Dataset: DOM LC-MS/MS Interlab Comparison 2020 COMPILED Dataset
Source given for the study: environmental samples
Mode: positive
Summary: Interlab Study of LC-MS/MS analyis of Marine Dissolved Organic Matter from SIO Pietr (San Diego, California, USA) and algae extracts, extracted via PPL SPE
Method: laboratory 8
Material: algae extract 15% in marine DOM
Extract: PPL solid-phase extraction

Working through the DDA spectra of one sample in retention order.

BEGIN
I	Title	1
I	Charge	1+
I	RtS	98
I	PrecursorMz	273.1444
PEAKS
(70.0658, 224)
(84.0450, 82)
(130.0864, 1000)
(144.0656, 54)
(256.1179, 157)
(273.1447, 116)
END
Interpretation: C12H21N2O5+; most likely C12H20N2O5 as [M+H]+. No structure assigned. Class: Carboxylic acids and derivatives.
Peaks: 70.0658 C4H8N+; 84.0450 C4H6NO+; 130.0864 C6H12NO2+; 144.0656 C6H10NO3+; 256.1179 C12H18NO5+ loss of NH3; 273.1447 precursor
Possible structures for C12H20N2O5 [M+H]+ (probability): COC(=O)C(N)CCC(=O)N1CCCC1C(=O)OC (in silico) (17%); not listed (83%)

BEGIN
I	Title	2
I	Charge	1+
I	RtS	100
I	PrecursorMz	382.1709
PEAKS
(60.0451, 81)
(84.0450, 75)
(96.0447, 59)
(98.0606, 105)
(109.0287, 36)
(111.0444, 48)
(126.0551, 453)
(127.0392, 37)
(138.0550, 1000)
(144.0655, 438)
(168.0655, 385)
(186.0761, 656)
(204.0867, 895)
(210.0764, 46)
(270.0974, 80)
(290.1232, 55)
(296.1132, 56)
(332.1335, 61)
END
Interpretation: C15H28NO10+; most likely C15H27NO10 as [M+H]+. No structure assigned. Class: Organooxygen compounds.
Peaks: 60.0451 C2H6NO+; 84.0450 C4H6NO+; 96.0447 C5H6NO+; 98.0606 C5H8NO+; 111.0444 C6H7O2+; 126.0551 C6H8NO2+; 138.0550 C7H8NO2+; 144.0655 C6H10NO3+; 168.0655 C8H10NO3+; 186.0761 C8H12NO4+; 204.0867 C8H14NO5+; 210.0764 C10H12NO4+; 270.0974 C12H16NO6+; 290.1232 C12H20NO7+ loss of C3H8O3; 296.1132 C14H18NO6+ loss of CH10O4

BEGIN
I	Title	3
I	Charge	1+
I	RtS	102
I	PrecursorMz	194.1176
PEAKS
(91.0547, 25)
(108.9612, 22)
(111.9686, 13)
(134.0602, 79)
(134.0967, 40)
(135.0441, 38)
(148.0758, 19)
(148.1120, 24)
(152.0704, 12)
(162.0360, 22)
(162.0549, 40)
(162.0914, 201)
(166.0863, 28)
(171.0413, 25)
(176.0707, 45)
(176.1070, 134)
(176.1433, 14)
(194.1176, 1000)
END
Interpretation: C11H16NO2+; most likely C11H15NO2 as [M+H]+. No structure assigned.
Peaks: 91.0547 C7H7+; 134.0602 C8H8NO+ loss of C3H8O; 134.0967 C9H12N+ loss of C2H4O2; 135.0441 C8H7O2+ loss of C3H9N; 148.0758 C9H10NO+ loss of C2H6O; 148.1120 C10H14N+ loss of CH2O2; 152.0704 C8H10NO2+ loss of C3H6; 162.0914 C10H12NO+ loss of CH4O; 166.0863 C9H12NO2+ loss of C2H4; 176.1070 C11H14NO+ loss of H2O; 194.1176 precursor

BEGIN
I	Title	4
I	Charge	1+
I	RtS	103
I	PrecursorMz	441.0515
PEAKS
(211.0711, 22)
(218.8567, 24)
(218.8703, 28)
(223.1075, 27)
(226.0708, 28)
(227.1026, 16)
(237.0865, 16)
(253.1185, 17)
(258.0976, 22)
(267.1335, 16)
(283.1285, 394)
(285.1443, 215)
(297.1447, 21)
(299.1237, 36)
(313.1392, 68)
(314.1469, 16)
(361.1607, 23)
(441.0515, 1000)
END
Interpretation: Unknown.

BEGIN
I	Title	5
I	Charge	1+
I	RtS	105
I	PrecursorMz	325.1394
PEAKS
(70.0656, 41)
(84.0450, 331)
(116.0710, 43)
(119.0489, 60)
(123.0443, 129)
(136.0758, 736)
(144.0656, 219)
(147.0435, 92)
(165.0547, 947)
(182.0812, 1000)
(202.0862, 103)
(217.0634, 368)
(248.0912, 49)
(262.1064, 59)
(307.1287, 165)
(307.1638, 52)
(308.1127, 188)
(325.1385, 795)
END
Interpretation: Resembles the [M+H]+ spectrum of Glutamyltyrosine (NC(CCC(=O)NC(Cc1ccc(O)cc1)C(=O)O)C(=O)O, m/z 311.1238); the precursor differs by +CH2. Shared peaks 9, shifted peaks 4. Ion C15H21N2O6+, neutral C15H20N2O6. The formula is firmer than the structure.
Peaks: 84.0450 C4H6NO+; 119.0489 C8H7O+; 123.0443 C7H7O2+; 136.0758 C8H10NO+; 144.0656 C6H10NO3+; 147.0435 C9H7O2+; 165.0547 C9H9O3+; 182.0812 C9H12NO3+; 202.0862 C12H12NO2+; 307.1287 C15H19N2O5+ loss of H2O; 308.1127 C15H18NO6+ loss of NH3; 325.1385 precursor

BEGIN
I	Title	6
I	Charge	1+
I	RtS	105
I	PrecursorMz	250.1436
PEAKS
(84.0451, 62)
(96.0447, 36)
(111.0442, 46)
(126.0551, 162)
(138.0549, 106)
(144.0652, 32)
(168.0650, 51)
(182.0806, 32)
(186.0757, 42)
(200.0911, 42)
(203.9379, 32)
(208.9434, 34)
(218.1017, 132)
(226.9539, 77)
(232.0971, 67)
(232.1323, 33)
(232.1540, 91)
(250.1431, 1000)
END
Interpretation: Ion formula C14H20NO3+; adduct and structure open.
Peaks: 84.0451 C4H6NO+; 96.0447 C5H6NO+; 111.0442 C6H7O2+; 126.0551 C6H8NO2+; 138.0549 C7H8NO2+; 144.0652 C6H10NO3+; 168.0650 C8H10NO3+ loss of C6H10; 182.0806 C9H12NO3+ loss of C5H8; 250.1431 precursor

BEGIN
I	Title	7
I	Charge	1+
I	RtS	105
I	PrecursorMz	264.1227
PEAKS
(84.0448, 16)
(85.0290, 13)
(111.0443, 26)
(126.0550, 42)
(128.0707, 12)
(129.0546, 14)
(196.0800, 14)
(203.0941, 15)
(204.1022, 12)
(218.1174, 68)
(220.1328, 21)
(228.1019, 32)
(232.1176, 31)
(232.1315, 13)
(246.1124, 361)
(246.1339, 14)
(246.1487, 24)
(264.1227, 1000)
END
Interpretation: Ion formula C14H18NO4+; adduct and structure open.
Peaks: 84.0448 C4H6NO+; 111.0443 C6H7O2+; 126.0550 C6H8NO2+; 129.0546 C6H9O3+; 218.1174 C13H16NO2+ loss of CH2O2; 220.1328 C13H18NO2+ loss of CO2; 228.1019 C14H14NO2+ loss of 2 H2O; 246.1124 C14H16NO3+ loss of H2O; 264.1227 precursor

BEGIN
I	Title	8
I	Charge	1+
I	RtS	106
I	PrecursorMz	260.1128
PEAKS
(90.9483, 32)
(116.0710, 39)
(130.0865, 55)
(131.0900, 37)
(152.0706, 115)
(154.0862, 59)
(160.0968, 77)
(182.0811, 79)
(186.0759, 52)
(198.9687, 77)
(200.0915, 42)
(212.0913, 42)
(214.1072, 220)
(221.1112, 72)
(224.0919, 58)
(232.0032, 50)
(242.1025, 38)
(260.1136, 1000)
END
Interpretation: C11H18NO6+; most likely C11H17NO6 as [M+H]+. No structure assigned. Class: Carboxylic acids and derivatives.
Peaks: 116.0710 C5H10NO2+; 130.0865 C6H12NO2+; 152.0706 C8H10NO2+; 154.0862 C8H12NO2+; 160.0968 C7H14NO3+; 182.0811 C9H12NO3+ loss of C2H6O3; 186.0759 C8H12NO4+ loss of C3H6O2; 200.0915 C9H14NO4+ loss of C2H4O2; 212.0913 C10H14NO4+ loss of CH4O2; 214.1072 C10H16NO4+ loss of CH2O2; 224.0919 C11H14NO4+ loss of 2 H2O; 242.1025 C11H16NO5+ loss of H2O; 260.1136 precursor
Possible structures for C11H17NO6 [M+H]+ (probability): O=C(O)CCCC(C(=O)O)N1CCCC1C(=O)O (11%); not listed (89%)

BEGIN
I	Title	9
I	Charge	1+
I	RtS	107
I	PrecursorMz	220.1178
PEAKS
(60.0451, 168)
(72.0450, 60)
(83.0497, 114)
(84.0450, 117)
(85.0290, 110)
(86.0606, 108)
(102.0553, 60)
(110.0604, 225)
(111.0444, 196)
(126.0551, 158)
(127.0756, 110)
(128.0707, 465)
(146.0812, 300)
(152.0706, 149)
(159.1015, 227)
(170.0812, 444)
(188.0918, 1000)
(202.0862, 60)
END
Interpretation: C9H18NO5+; most likely C9H17NO5 as [M+H]+. No structure assigned. Class: Organooxygen compounds.
Peaks: 60.0451 C2H6NO+; 72.0450 C3H6NO+; 83.0497 C5H7O+; 84.0450 C4H6NO+; 85.0290 C4H5O2+; 86.0606 C4H8NO+; 102.0553 C4H8NO2+; 110.0604 C6H8NO+; 111.0444 C6H7O2+; 126.0551 C6H8NO2+ loss of C3H10O3; 127.0756 C7H11O2+ loss of C2H7NO3; 128.0707 C6H10NO2+ loss of C3H8O3; 146.0812 C6H12NO3+ loss of C3H6O2; 152.0706 C8H10NO2+ loss of CH8O3; 159.1015 C8H15O3+ loss of CH3NO2; 170.0812 C8H12NO3+ loss of CH6O2; 188.0918 C8H14NO4+ loss of CH4O

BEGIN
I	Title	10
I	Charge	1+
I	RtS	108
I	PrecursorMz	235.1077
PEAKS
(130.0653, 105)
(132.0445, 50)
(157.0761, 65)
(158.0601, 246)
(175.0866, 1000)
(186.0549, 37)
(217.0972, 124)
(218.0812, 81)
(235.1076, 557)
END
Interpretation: Ion formula C12H15N2O3+; adduct and structure open.
Peaks: 130.0653 C9H8N+; 132.0445 C8H6NO+; 157.0761 C10H9N2+ loss of C2H6O3; 158.0601 C10H8NO+ loss of C2H7NO2; 175.0866 C10H11N2O+ loss of C2H4O2; 217.0972 C12H13N2O2+ loss of H2O; 218.0812 C12H12NO3+ loss of NH3; 235.1076 precursor

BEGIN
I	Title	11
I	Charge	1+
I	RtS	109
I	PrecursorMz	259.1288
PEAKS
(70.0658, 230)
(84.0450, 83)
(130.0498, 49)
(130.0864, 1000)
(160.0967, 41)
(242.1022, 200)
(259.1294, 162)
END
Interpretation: C11H19N2O5+; most likely C11H18N2O5 as [M+H]+. No structure assigned. Class: Carboxylic acids and derivatives.
Peaks: 70.0658 C4H8N+; 84.0450 C4H6NO+; 130.0498 C5H8NO3+; 130.0864 C6H12NO2+; 160.0967 C7H14NO3+ loss of C4H5NO2; 242.1022 C11H16NO5+ loss of NH3; 259.1294 precursor
Possible structures for C11H18N2O5 [M+H]+ (probability): COC(=O)C1CCCN1C(=O)CCC(N)C(=O)O (in silico) (14%); not listed (86%)

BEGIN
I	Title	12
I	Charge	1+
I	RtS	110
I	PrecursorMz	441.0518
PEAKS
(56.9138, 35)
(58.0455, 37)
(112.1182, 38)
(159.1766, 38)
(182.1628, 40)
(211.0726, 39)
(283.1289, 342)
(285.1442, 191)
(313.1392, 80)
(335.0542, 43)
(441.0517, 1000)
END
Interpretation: Not annotated.

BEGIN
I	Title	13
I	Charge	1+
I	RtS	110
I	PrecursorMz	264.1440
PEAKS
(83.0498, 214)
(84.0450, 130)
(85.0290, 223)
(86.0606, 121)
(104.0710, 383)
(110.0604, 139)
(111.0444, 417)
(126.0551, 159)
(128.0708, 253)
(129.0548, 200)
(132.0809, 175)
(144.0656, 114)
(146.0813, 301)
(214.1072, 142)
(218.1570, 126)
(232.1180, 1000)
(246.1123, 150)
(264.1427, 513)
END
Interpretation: Ion formula C11H22NO6+; adduct and structure open. Class: Organooxygen compounds.
Peaks: 83.0498 C5H7O+; 84.0450 C4H6NO+; 85.0290 C4H5O2+; 86.0606 C4H8NO+; 104.0710 C4H10NO2+; 110.0604 C6H8NO+; 111.0444 C6H7O2+; 126.0551 C6H8NO2+; 128.0708 C6H10NO2+; 129.0548 C6H9O3+; 132.0809 C9H10N+; 144.0656 C6H10NO3+; 146.0813 C6H12NO3+; 214.1072 C10H16NO4+ loss of CH6O2; 232.1180 C10H18NO5+ loss of CH4O; 264.1427 precursor

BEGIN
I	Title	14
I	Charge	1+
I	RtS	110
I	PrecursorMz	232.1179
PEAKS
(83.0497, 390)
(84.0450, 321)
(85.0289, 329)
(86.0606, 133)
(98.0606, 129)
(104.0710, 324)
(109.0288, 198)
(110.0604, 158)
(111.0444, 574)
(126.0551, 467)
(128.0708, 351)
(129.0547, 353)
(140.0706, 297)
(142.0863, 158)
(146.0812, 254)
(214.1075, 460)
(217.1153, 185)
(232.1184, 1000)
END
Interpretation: Ion formula C10H18NO5+; adduct and structure open.
Peaks: 83.0497 C5H7O+; 84.0450 C4H6NO+; 85.0289 C4H5O2+; 86.0606 C4H8NO+; 98.0606 C5H8NO+; 104.0710 C4H10NO2+; 109.0288 C6H5O2+; 110.0604 C6H8NO+; 111.0444 C6H7O2+; 126.0551 C6H8NO2+; 128.0708 C6H10NO2+; 129.0547 C6H9O3+; 140.0706 C7H10NO2+ loss of C3H8O3; 142.0863 C7H12NO2+ loss of C3H6O3; 146.0812 C6H12NO3+ loss of C4H6O2; 214.1075 C10H16NO4+ loss of H2O; 232.1184 precursor

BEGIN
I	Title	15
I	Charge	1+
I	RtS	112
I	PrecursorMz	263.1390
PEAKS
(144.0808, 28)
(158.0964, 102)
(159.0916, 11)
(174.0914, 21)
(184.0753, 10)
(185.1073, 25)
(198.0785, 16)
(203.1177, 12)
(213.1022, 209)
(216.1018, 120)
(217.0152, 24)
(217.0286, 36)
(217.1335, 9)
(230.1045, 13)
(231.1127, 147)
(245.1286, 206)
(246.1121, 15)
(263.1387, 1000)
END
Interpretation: Ion formula C14H19N2O3+; adduct and structure open.
Peaks: 144.0808 C10H10N+; 158.0964 C11H12N+; 159.0916 C10H11N2+; 174.0914 C11H12NO+ loss of C3H7NO2; 184.0753 C12H10NO+ loss of C2H9NO2; 185.1073 C12H13N2+ loss of C2H6O3; 203.1177 C12H15N2O+ loss of C2H4O2; 213.1022 C13H13N2O+ loss of CH6O2; 216.1018 C13H14NO2+ loss of CH5NO; 217.1335 C13H17N2O+ loss of CH2O2; 231.1127 C13H15N2O2+ loss of CH4O; 245.1286 C14H17N2O2+ loss of H2O; 246.1121 C14H16NO3+ loss of NH3; 263.1387 precursor

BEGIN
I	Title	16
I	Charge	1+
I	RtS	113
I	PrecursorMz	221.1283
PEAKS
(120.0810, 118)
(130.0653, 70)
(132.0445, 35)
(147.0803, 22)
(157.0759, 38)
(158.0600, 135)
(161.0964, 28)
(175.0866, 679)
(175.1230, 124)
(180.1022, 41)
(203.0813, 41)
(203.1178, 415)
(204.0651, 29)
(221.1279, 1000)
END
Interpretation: C12H17N2O2+; most likely C12H16N2O2 as [M+H]+. No structure assigned.
Peaks: 120.0810 C8H10N+; 130.0653 C9H8N+ loss of C3H9NO2; 132.0445 C8H6NO+ loss of C4H11NO; 157.0759 C10H9N2+ loss of C2H8O2; 158.0600 C10H8NO+ loss of C2H9NO; 161.0964 C11H13O+ loss of CH4N2O; 175.0866 C10H11N2O+ loss of C2H6O; 175.1230 C11H15N2+ loss of CH2O2; 180.1022 C10H14NO2+ loss of C2H3N; 203.1178 C12H15N2O+ loss of H2O; 221.1279 precursor

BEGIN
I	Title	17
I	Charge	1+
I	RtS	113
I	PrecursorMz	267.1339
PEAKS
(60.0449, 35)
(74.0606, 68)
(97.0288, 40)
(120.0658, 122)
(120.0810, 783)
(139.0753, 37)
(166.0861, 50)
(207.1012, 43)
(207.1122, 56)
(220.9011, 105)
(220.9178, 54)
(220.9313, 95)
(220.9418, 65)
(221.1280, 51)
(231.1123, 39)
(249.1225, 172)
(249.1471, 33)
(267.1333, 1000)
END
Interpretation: C13H19N2O4+; most likely C13H18N2O4 as [M+H]+. No structure assigned. Class: Carboxylic acids and derivatives.
Peaks: 60.0449 C2H6NO+; 74.0606 C3H8NO+; 97.0288 C5H5O2+; 120.0658 C4H10NO3+; 120.0810 C8H10N+; 139.0753 C8H11O2+; 166.0861 C9H12NO2+; 207.1012 C12H15O3+ loss of CH4N2O; 221.1280 C12H17N2O2+ loss of CH2O2; 231.1123 C13H15N2O2+ loss of 2 H2O; 267.1333 precursor

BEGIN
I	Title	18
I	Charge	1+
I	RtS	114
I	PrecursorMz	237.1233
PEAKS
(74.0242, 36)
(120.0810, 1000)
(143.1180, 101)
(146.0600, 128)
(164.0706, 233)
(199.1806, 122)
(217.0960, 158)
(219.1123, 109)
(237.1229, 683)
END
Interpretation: C12H17N2O3+; most likely C12H16N2O3 as [M+H]+. No structure assigned.
Peaks: 120.0810 C8H10N+; 146.0600 C9H8NO+ loss of C3H9NO2; 164.0706 C9H10NO2+ loss of C3H7NO; 219.1123 C12H15N2O2+ loss of H2O; 237.1229 precursor

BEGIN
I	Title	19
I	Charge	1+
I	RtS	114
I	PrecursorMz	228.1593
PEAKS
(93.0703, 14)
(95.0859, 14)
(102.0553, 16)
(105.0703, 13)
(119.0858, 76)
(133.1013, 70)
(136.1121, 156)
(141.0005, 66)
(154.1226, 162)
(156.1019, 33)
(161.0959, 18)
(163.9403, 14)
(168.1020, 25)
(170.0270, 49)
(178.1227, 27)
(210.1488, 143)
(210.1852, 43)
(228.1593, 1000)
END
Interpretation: C12H22NO3+; most likely C12H21NO3 as [M+H]+. No structure assigned.
Peaks: 93.0703 C7H9+; 95.0859 C7H11+; 102.0553 C4H8NO2+; 105.0703 C8H9+; 119.0858 C9H11+; 133.1013 C10H13+ loss of C2H9NO3; 136.1121 C9H14N+ loss of C3H8O3; 154.1226 C9H16NO+ loss of C3H6O2; 156.1019 C8H14NO2+ loss of C4H8O; 161.0959 C11H13O+ loss of CH9NO2; 168.1020 C9H14NO2+ loss of C3H8O; 178.1227 C11H16NO+ loss of CH6O2; 210.1488 C12H20NO2+ loss of H2O; 228.1593 precursor

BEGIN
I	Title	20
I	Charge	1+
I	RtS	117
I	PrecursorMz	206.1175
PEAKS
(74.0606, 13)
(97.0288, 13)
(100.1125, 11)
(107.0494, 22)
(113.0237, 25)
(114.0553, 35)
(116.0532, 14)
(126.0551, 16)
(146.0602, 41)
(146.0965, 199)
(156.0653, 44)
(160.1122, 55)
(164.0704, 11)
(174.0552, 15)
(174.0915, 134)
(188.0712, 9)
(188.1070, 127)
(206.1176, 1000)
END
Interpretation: Ion formula C12H16NO2+; adduct and structure open.
Peaks: 74.0606 C3H8NO+; 97.0288 C5H5O2+; 107.0494 C7H7O+ loss of C5H9NO; 114.0553 C5H8NO2+ loss of C7H8; 126.0551 C6H8NO2+ loss of C6H8; 146.0602 C9H8NO+ loss of C3H8O; 146.0965 C10H12N+ loss of C2H4O2; 160.1122 C11H14N+ loss of CH2O2; 164.0704 C9H10NO2+ loss of C3H6; 174.0915 C11H12NO+ loss of CH4O; 188.1070 C12H14NO+ loss of H2O; 206.1176 precursor

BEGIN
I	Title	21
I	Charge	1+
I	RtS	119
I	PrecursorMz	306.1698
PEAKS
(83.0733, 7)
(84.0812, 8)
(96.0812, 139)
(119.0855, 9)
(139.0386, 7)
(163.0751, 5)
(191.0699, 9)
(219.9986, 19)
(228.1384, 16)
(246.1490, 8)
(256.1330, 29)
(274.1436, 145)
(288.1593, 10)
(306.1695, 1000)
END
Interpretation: C17H24NO4+; most likely C17H23NO4 as [M+H]+. No structure assigned.
Peaks: 84.0812 C5H10N+; 96.0812 C6H10N+; 119.0855 C9H11+; 139.0386 C7H7O3+; 191.0699 C11H11O3+; 228.1384 C15H18NO+ loss of C2H6O3; 246.1490 C15H20NO2+ loss of C2H4O2; 256.1330 C16H18NO2+ loss of CH6O2; 274.1436 C16H20NO3+ loss of CH4O; 288.1593 C17H22NO3+ loss of H2O; 306.1695 precursor
Possible structures for C17H23NO4 [M+H]+ (probability): COC1CC=C2CCN3CCCC4(O)COC(=O)C=C4C23C1 (19%); not listed (81%)

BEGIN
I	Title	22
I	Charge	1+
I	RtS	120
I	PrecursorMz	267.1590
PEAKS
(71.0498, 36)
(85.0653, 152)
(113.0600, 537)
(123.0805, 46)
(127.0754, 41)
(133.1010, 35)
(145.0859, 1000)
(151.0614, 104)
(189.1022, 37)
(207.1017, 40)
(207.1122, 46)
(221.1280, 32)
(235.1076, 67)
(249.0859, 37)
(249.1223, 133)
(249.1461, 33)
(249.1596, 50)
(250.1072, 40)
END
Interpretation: Ion formula C15H23O4+; adduct and structure open.
Peaks: 85.0653 C5H9O+; 113.0600 C6H9O2+; 123.0805 C8H11O+; 127.0754 C7H11O2+; 145.0859 C7H13O3+

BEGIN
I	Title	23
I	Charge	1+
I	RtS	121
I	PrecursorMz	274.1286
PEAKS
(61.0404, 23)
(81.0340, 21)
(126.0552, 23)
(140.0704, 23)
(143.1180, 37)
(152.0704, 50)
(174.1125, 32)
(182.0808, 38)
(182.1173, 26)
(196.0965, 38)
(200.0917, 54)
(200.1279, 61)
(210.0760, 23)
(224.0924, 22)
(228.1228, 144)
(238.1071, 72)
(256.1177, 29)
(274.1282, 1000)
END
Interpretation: C12H20NO6+; most likely C12H19NO6 as [M+H]+. No structure assigned. Class: Carboxylic acids and derivatives.
Peaks: 81.0340 C5H5O+; 126.0552 C6H8NO2+; 140.0704 C7H10NO2+; 152.0704 C8H10NO2+; 174.1125 C8H16NO3+; 182.0808 C9H12NO3+ loss of C3H8O3; 182.1173 C10H16NO2+ loss of C2H4O4; 196.0965 C10H14NO3+ loss of C2H6O3; 200.0917 C9H14NO4+ loss of C3H6O2; 200.1279 C10H18NO3+ loss of C2H2O3; 210.0760 C10H12NO4+ loss of C2H8O2; 224.0924 C11H14NO4+ loss of CH6O2; 228.1228 C11H18NO4+ loss of CH2O2; 238.1071 C12H16NO4+ loss of 2 H2O; 256.1177 C12H18NO5+ loss of H2O; 274.1282 precursor

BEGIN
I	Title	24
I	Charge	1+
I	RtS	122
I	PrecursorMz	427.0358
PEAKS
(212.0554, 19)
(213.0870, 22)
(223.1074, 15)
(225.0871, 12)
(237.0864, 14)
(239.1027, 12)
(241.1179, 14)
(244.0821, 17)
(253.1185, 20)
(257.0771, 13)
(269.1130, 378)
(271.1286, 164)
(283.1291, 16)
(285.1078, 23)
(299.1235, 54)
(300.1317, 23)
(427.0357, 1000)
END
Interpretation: No confident match or formula.

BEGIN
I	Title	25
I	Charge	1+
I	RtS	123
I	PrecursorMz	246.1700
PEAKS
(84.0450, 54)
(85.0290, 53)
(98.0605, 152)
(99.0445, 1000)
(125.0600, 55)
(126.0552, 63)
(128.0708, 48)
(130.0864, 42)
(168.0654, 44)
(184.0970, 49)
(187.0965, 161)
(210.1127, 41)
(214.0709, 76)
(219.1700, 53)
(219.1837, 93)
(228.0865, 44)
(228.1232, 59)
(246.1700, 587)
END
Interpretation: Ion formula C12H24NO4+; adduct and structure open.
Peaks: 84.0450 C4H6NO+; 85.0290 C4H5O2+; 98.0605 C5H8NO+; 99.0445 C5H7O2+; 125.0600 C7H9O2+; 126.0552 C6H8NO2+; 128.0708 C6H10NO2+; 130.0864 C6H12NO2+; 184.0970 C9H14NO3+ loss of C3H10O; 187.0965 C9H15O4+ loss of C3H9N; 246.1700 precursor

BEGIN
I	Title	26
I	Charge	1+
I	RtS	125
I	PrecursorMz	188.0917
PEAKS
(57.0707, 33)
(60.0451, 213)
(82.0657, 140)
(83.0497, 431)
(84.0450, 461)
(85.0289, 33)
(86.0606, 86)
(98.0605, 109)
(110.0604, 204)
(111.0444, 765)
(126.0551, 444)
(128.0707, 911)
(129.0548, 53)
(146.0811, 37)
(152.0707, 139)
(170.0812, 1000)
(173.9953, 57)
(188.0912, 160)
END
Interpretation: Ion formula C8H14NO4+; adduct and structure open. Class: Organooxygen compounds. May be an in-source fragment.
Peaks: 60.0451 C2H6NO+; 82.0657 C5H8N+; 83.0497 C5H7O+; 84.0450 C4H6NO+; 86.0606 C4H8NO+; 98.0605 C5H8NO+ loss of C3H6O3; 110.0604 C6H8NO+ loss of C2H6O3; 111.0444 C6H7O2+ loss of C2H7NO2; 126.0551 C6H8NO2+ loss of C2H6O2; 128.0707 C6H10NO2+ loss of C2H4O2; 129.0548 C6H9O3+ loss of C2H5NO; 152.0707 C8H10NO2+ loss of 2 H2O; 170.0812 C8H12NO3+ loss of H2O; 188.0912 precursor

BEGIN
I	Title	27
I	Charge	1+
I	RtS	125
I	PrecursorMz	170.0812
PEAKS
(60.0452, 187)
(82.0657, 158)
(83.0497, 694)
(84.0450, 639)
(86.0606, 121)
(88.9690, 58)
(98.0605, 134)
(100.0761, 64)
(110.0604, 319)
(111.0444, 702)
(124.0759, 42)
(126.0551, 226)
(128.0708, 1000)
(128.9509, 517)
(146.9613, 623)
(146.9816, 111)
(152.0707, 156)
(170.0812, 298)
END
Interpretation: Ion formula C8H12NO3+; adduct and structure open. May be an in-source fragment.
Peaks: 60.0452 C2H6NO+; 82.0657 C5H8N+ loss of C3H4O3; 83.0497 C5H7O+ loss of C3H5NO2; 84.0450 C4H6NO+ loss of C4H6O2; 86.0606 C4H8NO+ loss of C4H4O2; 98.0605 C5H8NO+ loss of C3H4O2; 100.0761 C5H10NO+ loss of C3H2O2; 110.0604 C6H8NO+ loss of C2H4O2; 111.0444 C6H7O2+ loss of C2H5NO; 124.0759 C7H10NO+ loss of CH2O2; 126.0551 C6H8NO2+ loss of C2H4O; 128.0708 C6H10NO2+ loss of C2H2O; 152.0707 C8H10NO2+ loss of H2O; 170.0812 precursor

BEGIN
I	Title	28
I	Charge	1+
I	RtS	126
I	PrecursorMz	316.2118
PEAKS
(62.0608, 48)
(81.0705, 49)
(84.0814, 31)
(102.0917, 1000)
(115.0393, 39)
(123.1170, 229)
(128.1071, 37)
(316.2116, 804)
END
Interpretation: C16H30NO5+; most likely C16H29NO5 as [M+H]+. No structure assigned. Class: Fatty Acyls.
Peaks: 62.0608 C2H8NO+; 81.0705 C6H9+; 102.0917 C5H12NO+; 123.1170 C9H15+; 316.2116 precursor
Possible structures for C16H29NO5 [M+H]+ (probability): COC(=O)CCC(=O)OCCN1C(C)(C)CC(O)CC1(C)C (6%); CC1(C)CC(OC(=O)CCCC(=O)O)CC(C)(C)N1CCO (in silico) (3%); COC(=O)CCC(=O)OC1CC(C)(C)N(CCO)C(C)(C)C1 (in silico) (3%); not listed (88%)

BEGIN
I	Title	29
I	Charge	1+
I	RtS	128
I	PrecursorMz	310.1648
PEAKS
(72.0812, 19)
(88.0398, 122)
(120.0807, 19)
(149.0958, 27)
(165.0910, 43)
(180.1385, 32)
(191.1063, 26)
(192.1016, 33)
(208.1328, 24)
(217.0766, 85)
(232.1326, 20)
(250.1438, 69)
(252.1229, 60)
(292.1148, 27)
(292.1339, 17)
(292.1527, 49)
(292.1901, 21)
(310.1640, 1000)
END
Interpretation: Ion formula C16H24NO5+; adduct and structure open.
Peaks: 72.0812 C4H10N+; 88.0398 C3H6NO2+; 120.0807 C8H10N+; 149.0958 C10H13O+; 165.0910 C10H13O2+; 180.1385 C11H18NO+; 191.1063 C12H15O2+; 192.1016 C11H14NO2+; 208.1328 C12H18NO2+; 250.1438 C14H20NO3+ loss of C2H4O2; 252.1229 C13H18NO4+ loss of C3H6O; 310.1640 precursor
